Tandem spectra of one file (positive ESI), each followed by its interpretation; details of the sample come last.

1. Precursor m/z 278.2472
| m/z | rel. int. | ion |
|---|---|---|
| 56.0874 | 3 |  |
| 80.9479 | 8 |  |
| 81.0704 | 3 | C6H9+ |
| 93.0698 | 18 | C7H9+ |
| 102.8755 | 3 |  |
| 107.0853 | 14 | C8H11+ |
| 109.1011 | 4 | C8H13+ |
| 119.0856 | 4 | C9H11+ |
| 121.1011 | 14 | C9H13+ |
| 143.8687 | 3 |  |
| 149.1322 | 3 | C11H17+ |
| 161.1132 | 3 |  |
| 169.8319 | 4 |  |
| 278.2473 | 100 | C18H32NO+ precursor |
-> Ion formula C18H32NO+; adduct and structure open. Estimated probability 0.97. Eluted at 323 s.

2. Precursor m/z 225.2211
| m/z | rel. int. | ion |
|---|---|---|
| 55.0547 | 24 | C4H7+ |
| 57.0703 | 18 | C4H9+ |
| 67.0545 | 21 | C5H7+ |
| 69.0702 | 53 | C5H9+ |
| 71.0494 | 5 | C4H7O+ |
| 71.0858 | 8 | C5H11+ |
| 81.0700 | 67 | C6H9+ |
| 83.0856 | 54 | C6H11+ |
| 84.9598 | 5 |  |
| 85.0649 | 6 |  |
| 85.1013 | 4 | C6H13+ |
| 91.0543 | 8 |  |
| 95.0854 | 100 | C7H11+ |
| 96.0889 | 4 |  |
| 97.1010 | 18 | C7H13+ |
| 109.1011 | 68 | C8H13+ |
| 111.1167 | 10 | C8H15+ |
| 123.1167 | 21 | C9H15+ |
| 207.2108 | 8 | C15H27+ |
-> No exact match. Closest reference: FOH 18:2 ([M+H]+ 267.2682), shifted by -42.0470 (-C3H6). Formula C15H28O, [M+H]+. Suggests C3H6 fewer (shorter chain). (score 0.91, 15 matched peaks). Eluted at 376 s.

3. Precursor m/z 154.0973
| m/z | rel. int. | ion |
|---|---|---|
| 72.9373 | 3 |  |
| 113.9637 | 3 |  |
| 126.0661 | 100 | C5H8N3O+ |
| 131.9743 | 2 |  |
| 154.0973 | 63 | C7H12N3O+ precursor |
-> Ion formula C7H12N3O+; adduct and structure open. Estimated probability 1.00. Eluted at 702 s.

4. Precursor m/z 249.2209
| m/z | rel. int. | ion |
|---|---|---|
| 67.0546 | 27 | C5H7+ |
| 69.0705 | 9 | C5H9+ |
| 81.0699 | 41 | C6H9+ |
| 93.0698 | 15 | C7H9+ |
| 95.0854 | 76 | C7H11+ |
| 97.1010 | 8 | C7H13+ |
| 105.0698 | 8 | C8H9+ |
| 107.0858 | 9 | C8H11+ |
| 109.1012 | 36 | C8H13+ |
| 119.0858 | 9 | C9H11+ |
| 121.1009 | 19 | C9H13+ |
| 133.1009 | 13 | C10H13+ |
| 135.1165 | 13 | C10H15+ |
| 137.1322 | 7 | C10H17+ |
| 147.1156 | 9 |  |
| 149.1320 | 17 | C11H17+ |
| 161.1324 | 8 | C12H17+ |
| 231.2104 | 32 | C17H27+ |
| 232.2702 | 8 |  |
| 249.2206 | 100 | C17H29O+ precursor |
-> Ion formula C17H29O+; adduct and structure open. Estimated probability 1.00. Eluted at 397 s.

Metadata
Organism: Homo sapiens
Instrument: Q Exactive
Extract: methanol-water (4:1)
Method: C18 positive mode Q Exactive
Time: Visit1
Sampling clock time: 11:15
Clinical group: sleep deprivation
Material: blood plasma
Data set: ONR Primary - Human-Plasma
